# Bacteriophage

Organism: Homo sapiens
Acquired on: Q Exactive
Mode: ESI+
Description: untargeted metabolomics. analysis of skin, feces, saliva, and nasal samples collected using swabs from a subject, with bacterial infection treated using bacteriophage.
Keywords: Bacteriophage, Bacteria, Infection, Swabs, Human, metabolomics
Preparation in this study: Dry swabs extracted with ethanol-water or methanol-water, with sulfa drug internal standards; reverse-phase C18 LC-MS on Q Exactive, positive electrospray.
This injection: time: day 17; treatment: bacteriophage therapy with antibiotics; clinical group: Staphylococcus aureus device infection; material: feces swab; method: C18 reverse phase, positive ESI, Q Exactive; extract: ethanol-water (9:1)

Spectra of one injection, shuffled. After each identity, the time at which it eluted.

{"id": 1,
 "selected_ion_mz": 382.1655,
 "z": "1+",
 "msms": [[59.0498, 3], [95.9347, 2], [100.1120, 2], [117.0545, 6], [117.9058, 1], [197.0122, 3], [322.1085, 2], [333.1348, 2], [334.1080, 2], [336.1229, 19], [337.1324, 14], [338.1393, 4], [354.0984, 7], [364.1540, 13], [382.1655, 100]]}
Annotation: Likely formula C22H23NO5 ([M+H]+, ion C22H24NO5+). It comes off at 3.2 min.
Peak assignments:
- 382.1655 = C22H24NO5+ (precursor)
- 364.1540 = C22H22NO4+ (loss of H2O)
- 338.1393 = C20H20NO4+ (loss of C2H4O)
- 337.1324 = C20H19NO4+•
- 336.1229 = C20H18NO4+ (loss of C2H6O)
- 334.1080 = C20H16NO4+ (loss of C2H8O)
- 322.1085 = C19H16NO4+ (loss of C3H8O)
- 117.0545 = C5H9O3+
- 100.1120 = C6H14N+
- 59.0498 = C3H7O+

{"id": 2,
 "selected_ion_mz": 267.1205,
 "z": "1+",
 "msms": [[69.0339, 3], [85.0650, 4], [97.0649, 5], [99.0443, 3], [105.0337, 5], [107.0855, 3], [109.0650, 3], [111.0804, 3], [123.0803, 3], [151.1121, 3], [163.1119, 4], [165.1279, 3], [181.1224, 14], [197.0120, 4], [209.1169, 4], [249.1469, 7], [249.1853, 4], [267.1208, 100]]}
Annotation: Ion formula C12H20NaO5+; adduct and structure open. This ion alone may not settle the call. It comes off at 3.0 min.
Peak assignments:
- 267.1208 = C12H20NaO5+ (precursor)
- 209.1169 = C12H17O3+ (loss of H3NaO2)
- 181.1224 = C11H17O2+ (loss of CH3NaO3)
- 165.1279 = C11H17O+
- 163.1119 = C11H15O+
- 151.1121 = C10H15O+
- 123.0803 = C8H11O+
- 111.0804 = C7H11O+
- 109.0650 = C7H9O+
- 107.0855 = C8H11+
- 105.0337 = C7H5O+
- 99.0443 = C5H7O2+
- 97.0649 = C6H9O+
- 85.0650 = C5H9O+
- 69.0339 = C4H5O+

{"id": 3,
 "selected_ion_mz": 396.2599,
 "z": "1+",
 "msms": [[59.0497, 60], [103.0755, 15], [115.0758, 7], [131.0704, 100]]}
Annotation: Likely formula C18H34O8 ([M+NH4]+, ion C18H38NO8+). It comes off at 3.5 min.
Peak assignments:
- 131.0704 = C6H11O3+
- 115.0758 = C6H11O2+
- 103.0755 = C5H11O2+
- 59.0497 = C3H7O+

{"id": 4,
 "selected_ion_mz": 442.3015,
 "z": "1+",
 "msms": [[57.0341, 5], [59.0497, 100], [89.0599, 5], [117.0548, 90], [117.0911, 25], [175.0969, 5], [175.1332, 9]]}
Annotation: Likely formula C20H40O9 ([M+NH4]+, ion C20H44NO9+). It comes off at 3.6 min.
Peak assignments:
- 175.1332 = C9H19O3+
- 175.0969 = C8H15O4+
- 117.0911 = C6H13O2+
- 117.0548 = C5H9O3+
- 89.0599 = C4H9O2+
- 59.0497 = C3H7O+
- 57.0341 = C3H5O+

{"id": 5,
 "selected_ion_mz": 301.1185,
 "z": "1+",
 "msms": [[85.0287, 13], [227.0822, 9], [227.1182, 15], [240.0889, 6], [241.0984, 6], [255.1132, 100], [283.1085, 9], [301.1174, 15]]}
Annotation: Likely formula C16H16N2O4 ([M+H]+, ion C16H17N2O4+). It comes off at 3.3 min.
Structure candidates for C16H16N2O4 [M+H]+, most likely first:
- C=CC1=C(C)C(=CC2=C(C)C(=CCC(=O)O)C(=O)N2)NC1=O (in silico): 5%
- C=CC1=C(C)C(=O)NC1=CC1=C(C)C(=CCC(=O)O)C(=O)N1 (in silico): 5%
- something else: 90%
Peak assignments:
- 301.1174 = C16H17N2O4+ (precursor)
- 283.1085 = C16H15N2O3+ (loss of H2O)
- 255.1132 = C15H15N2O2+ (loss of CH2O2)
- 241.0984 = C14H13N2O2+ (loss of C2H4O2)
- 227.1182 = C14H15N2O+ (loss of C2H2O3)
- 227.0822 = C13H11N2O2+ (loss of C3H6O2)
- 85.0287 = C4H5O2+

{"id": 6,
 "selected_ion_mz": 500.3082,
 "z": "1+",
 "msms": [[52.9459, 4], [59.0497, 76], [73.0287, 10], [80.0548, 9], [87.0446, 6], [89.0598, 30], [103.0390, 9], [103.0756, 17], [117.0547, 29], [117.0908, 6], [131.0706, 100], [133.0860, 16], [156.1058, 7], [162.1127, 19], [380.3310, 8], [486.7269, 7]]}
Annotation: Likely formula C22H42O11 ([M+NH4]+, ion C22H46NO11+). Class: Carboxylic acids and derivatives. It comes off at 3.7 min.
Peak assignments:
- 162.1127 = C7H16NO3+
- 133.0860 = C6H13O3+
- 131.0706 = C6H11O3+
- 117.0908 = C6H13O2+
- 117.0547 = C5H9O3+
- 103.0756 = C5H11O2+
- 103.0390 = C4H7O3+
- 89.0598 = C4H9O2+
- 87.0446 = C4H7O2+
- 73.0287 = C3H5O2+
- 59.0497 = C3H7O+

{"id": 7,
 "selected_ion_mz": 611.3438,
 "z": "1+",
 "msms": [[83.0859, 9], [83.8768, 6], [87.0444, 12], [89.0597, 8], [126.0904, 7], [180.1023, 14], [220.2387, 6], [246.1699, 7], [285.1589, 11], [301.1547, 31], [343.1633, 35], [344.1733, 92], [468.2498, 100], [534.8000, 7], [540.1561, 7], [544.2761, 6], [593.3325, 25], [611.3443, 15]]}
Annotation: Likely formula C33H46N4O7 ([M+H]+, ion C33H47N4O7+). Class: Tetrapyrroles and derivatives. It comes off at 3.3 min.
Peak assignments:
- 611.3443 = C33H47N4O7+ (precursor)
- 593.3325 = C33H45N4O6+ (loss of H2O)
- 468.2498 = C26H34N3O5+
- 344.1733 = C19H24N2O4+•
- 343.1633 = C16H25NO7+•
- 301.1547 = C17H21N2O3+
- 246.1699 = C12H24NO4+
- 180.1023 = C10H14NO2+
- 87.0444 = C4H7O2+
- 83.0859 = C6H11+

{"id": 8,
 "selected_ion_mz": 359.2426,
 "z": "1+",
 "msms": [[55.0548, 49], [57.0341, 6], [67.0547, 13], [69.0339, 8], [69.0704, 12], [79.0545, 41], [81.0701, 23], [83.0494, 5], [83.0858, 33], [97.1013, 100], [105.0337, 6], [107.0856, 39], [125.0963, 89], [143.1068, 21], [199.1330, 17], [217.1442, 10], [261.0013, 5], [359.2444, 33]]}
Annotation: Formula C19H34O6 ([M+H]+), rings plus double bonds: 3. No structure assigned. It comes off at 3.7 min.
Peak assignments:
- 359.2444 = C19H35O6+ (precursor)
- 217.1442 = C11H21O4+
- 199.1330 = C11H19O3+
- 143.1068 = C8H15O2+
- 125.0963 = C8H13O+
- 107.0856 = C8H11+
- 105.0337 = C7H5O+
- 97.1013 = C7H13+
- 83.0858 = C6H11+
- 83.0494 = C5H7O+
- 81.0701 = C6H9+
- 79.0545 = C6H7+
- 69.0704 = C5H9+
- 69.0339 = C4H5O+
- 67.0547 = C5H7+
- 57.0341 = C3H5O+
- 55.0548 = C4H7+

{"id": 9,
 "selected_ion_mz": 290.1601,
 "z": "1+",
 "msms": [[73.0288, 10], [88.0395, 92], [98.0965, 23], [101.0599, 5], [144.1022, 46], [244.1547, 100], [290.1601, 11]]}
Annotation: Likely formula C13H23NO6 ([M+H]+, ion C13H24NO6+). Class: Carboxylic acids and derivatives. It comes off at 2.3 min.
Peak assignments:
- 290.1601 = C13H24NO6+ (precursor)
- 244.1547 = C12H22NO4+ (loss of CH2O2)
- 144.1022 = C7H14NO2+
- 101.0599 = C5H9O2+
- 98.0965 = C6H12N+
- 88.0395 = C3H6NO2+
- 73.0288 = C3H5O2+

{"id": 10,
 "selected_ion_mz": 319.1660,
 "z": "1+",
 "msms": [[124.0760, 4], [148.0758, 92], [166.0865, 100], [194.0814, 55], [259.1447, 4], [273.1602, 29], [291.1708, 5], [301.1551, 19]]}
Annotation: Likely formula C17H22N2O4 ([M+H]+, ion C17H23N2O4+). It comes off at 3.2 min.
Peak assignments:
- 301.1551 = C17H21N2O3+ (loss of H2O)
- 291.1708 = C16H23N2O3+ (loss of CO)
- 273.1602 = C16H21N2O2+ (loss of CH2O2)
- 259.1447 = C15H19N2O2+ (loss of C2H4O2)
- 194.0814 = C10H12NO3+
- 166.0865 = C9H12NO2+
- 148.0758 = C9H10NO+
- 124.0760 = C7H10NO+

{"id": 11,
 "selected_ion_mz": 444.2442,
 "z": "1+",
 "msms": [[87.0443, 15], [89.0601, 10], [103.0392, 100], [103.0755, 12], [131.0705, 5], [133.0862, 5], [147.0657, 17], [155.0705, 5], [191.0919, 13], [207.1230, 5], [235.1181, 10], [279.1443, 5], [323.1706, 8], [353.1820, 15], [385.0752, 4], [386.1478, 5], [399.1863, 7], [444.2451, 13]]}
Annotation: Likely formula C18H34O11 ([M+NH4]+, ion C18H38NO11+). Class: Carboxylic acids and derivatives. It comes off at 2.4 min.
Structure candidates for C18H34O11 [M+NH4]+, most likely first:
- CCOC(=O)COCCOCCOCCOCCOCCOCCOCC(=O)O (in silico): 12%
- COC(=O)COCCOCCOCCOCCOCCOCCOCC(=O)OC: 5%
- COC(=O)CCOCCOCCOCCOCCOCCOCCOCC(=O)O: 5%
- something else: 78%
Peak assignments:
- 444.2451 = C18H38NO11+ (precursor)
- 399.1863 = C16H31O11+ (loss of C2H7N)
- 353.1820 = C15H29O9+ (loss of C3H9NO2)
- 323.1706 = C14H27O8+
- 279.1443 = C12H23O7+
- 235.1181 = C10H19O6+
- 207.1230 = C9H19O5+
- 191.0919 = C8H15O5+
- 155.0705 = C8H11O3+
- 147.0657 = C6H11O4+
- 133.0862 = C6H13O3+
- 131.0705 = C6H11O3+
- 103.0755 = C5H11O2+
- 103.0392 = C4H7O3+
- 89.0601 = C4H9O2+
- 87.0443 = C4H7O2+

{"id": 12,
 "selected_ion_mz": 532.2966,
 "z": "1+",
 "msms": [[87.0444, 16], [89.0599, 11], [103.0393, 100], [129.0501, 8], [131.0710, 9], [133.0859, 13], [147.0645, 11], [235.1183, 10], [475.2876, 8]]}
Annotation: Likely formula C22H42O13 ([M+NH4]+, ion C22H46NO13+). Class: Carboxylic acids and derivatives. It comes off at 2.6 min.
Structure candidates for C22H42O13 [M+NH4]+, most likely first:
- COC(=O)CCOCCOCCOCCOCCOCCOCCOCCOCCOCC(=O)O: 26%
- O=CCOCCOCCOCCOCCOCCOCCOCCOCCOCCOCC(=O)O: 14%
- CC(=O)OCCOCCOCCOCCOCCOCCOCCOCCOCCOCC(=O)O: 9%
- something else: 51%
Peak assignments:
- 235.1183 = C10H19O6+
- 147.0645 = C6H11O4+
- 133.0859 = C6H13O3+
- 131.0710 = C6H11O3+
- 103.0393 = C4H7O3+
- 89.0599 = C4H9O2+
- 87.0444 = C4H7O2+

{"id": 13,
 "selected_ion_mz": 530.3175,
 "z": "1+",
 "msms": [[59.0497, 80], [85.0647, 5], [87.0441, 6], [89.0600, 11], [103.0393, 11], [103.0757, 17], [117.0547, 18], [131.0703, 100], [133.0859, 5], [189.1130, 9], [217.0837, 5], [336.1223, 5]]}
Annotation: Likely formula C23H44O12 ([M+NH4]+, ion C23H48NO12+). Class: Carboxylic acids and derivatives. It comes off at 3.5 min.
Peak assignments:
- 189.1130 = C9H17O4+
- 133.0859 = C6H13O3+
- 131.0703 = C6H11O3+
- 117.0547 = C5H9O3+
- 103.0757 = C5H11O2+
- 103.0393 = C4H7O3+
- 89.0600 = C4H9O2+
- 87.0441 = C4H7O2+
- 85.0647 = C5H9O+
- 59.0497 = C3H7O+

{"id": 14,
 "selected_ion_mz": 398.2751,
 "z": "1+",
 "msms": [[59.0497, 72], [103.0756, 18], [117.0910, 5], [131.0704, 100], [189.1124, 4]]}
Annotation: Likely formula C18H36O8 ([M+NH4]+, ion C18H40NO8+). Class: Organooxygen compounds. It comes off at 3.5 min.
Structure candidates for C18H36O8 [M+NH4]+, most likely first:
- CC(O)COC(C)COC(C)COC(C)COC(C)COC(C)C(=O)O (in silico): 20%
- CC(O)COC(C)COC(C)COC(C)C(=O)OC(C)COC(C)CO: 3%
- something else: 77%
Peak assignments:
- 189.1124 = C9H17O4+
- 131.0704 = C6H11O3+
- 117.0910 = C6H13O2+
- 103.0756 = C5H11O2+
- 59.0497 = C3H7O+

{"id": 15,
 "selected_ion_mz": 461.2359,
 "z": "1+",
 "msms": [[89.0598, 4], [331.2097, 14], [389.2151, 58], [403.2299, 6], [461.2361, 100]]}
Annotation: Likely formula C20H38O10 ([M+Na]+, ion C20H38NaO10+). Class: Carboxylic acids and derivatives. It comes off at 3.6 min.
Structure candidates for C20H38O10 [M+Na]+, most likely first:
- CC(COC(C)COC(C)COC(C)COC(C)COC(C)C(=O)O)OCC(=O)O (in silico): 12%
- C=CCOCCOCCOCCOCCOCCOCCOCCOCCC(=O)O: 7%
- something else: 81%
Peak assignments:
- 461.2361 = C20H38NaO10+ (precursor)
- 403.2299 = C18H36NaO8+ (loss of C2H2O2)
- 389.2151 = C17H34NaO8+ (loss of C3H4O2)
- 331.2097 = C15H32NaO6+
- 89.0598 = C4H9O2+

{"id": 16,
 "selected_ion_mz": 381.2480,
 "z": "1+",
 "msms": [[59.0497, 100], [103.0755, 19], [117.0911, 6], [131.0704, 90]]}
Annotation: Likely formula C18H36O8 ([M+H]+, ion C18H37O8+). Class: Organooxygen compounds. It comes off at 3.4 min.
Structure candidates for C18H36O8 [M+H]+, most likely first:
- CC(O)COC(C)COC(C)COC(C)COC(C)COC(C)C(=O)O (in silico): 18%
- CC(O)COC(C)COC(C)COC(C)C(=O)OC(C)COC(C)CO: 5%
- CC(O)COC(C)COC(C)COC(C)COC(C)COCCC(=O)O: 3%
- something else: 74%
Peak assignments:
- 131.0704 = C6H11O3+
- 117.0911 = C6H13O2+
- 103.0755 = C5H11O2+
- 59.0497 = C3H7O+

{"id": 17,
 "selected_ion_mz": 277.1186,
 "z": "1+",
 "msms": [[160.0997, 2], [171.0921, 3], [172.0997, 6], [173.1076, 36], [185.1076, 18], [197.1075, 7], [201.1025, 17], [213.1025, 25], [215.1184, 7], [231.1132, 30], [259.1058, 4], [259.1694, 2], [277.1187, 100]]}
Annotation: Likely formula C14H16N2O4 ([M+H]+, ion C14H17N2O4+). It comes off at 2.9 min.
Peak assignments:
- 277.1187 = C14H17N2O4+ (precursor)
- 231.1132 = C13H15N2O2+ (loss of CH2O2)
- 215.1184 = C13H15N2O+ (loss of CH2O3)
- 213.1025 = C13H13N2O+ (loss of CH2O2 + H2O)
- 201.1025 = C12H13N2O+ (loss of C2H4O3)
- 197.1075 = C13H13N2+ (loss of CH4O4)
- 185.1076 = C12H13N2+ (loss of C2H4O4)
- 173.1076 = C11H13N2+
- 172.0997 = C11H12N2+•
- 171.0921 = C11H11N2+

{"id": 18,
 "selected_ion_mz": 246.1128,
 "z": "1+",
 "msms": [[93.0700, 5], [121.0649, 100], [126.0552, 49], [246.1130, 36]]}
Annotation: Ion formula C14H16NO3+; adduct and structure open. It comes off at 1.6 min.
Peak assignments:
- 246.1130 = C14H16NO3+ (precursor)
- 126.0552 = C6H8NO2+
- 121.0649 = C8H9O+
- 93.0700 = C7H9+

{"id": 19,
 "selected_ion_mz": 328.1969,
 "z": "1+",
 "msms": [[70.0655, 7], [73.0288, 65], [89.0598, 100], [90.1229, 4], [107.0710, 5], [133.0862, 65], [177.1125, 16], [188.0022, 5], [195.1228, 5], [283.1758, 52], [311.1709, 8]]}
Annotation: Ion formula C13H30NO8+; adduct and structure open. Class: Carboxylic acids and derivatives. It comes off at 2.2 min.
Peak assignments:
- 311.1709 = C13H27O8+ (loss of NH3)
- 283.1758 = C12H27O7+ (loss of CH3NO)
- 195.1228 = C8H19O5+
- 177.1125 = C8H17O4+
- 133.0862 = C6H13O3+
- 107.0710 = C4H11O3+
- 89.0598 = C4H9O2+
- 73.0288 = C3H5O2+
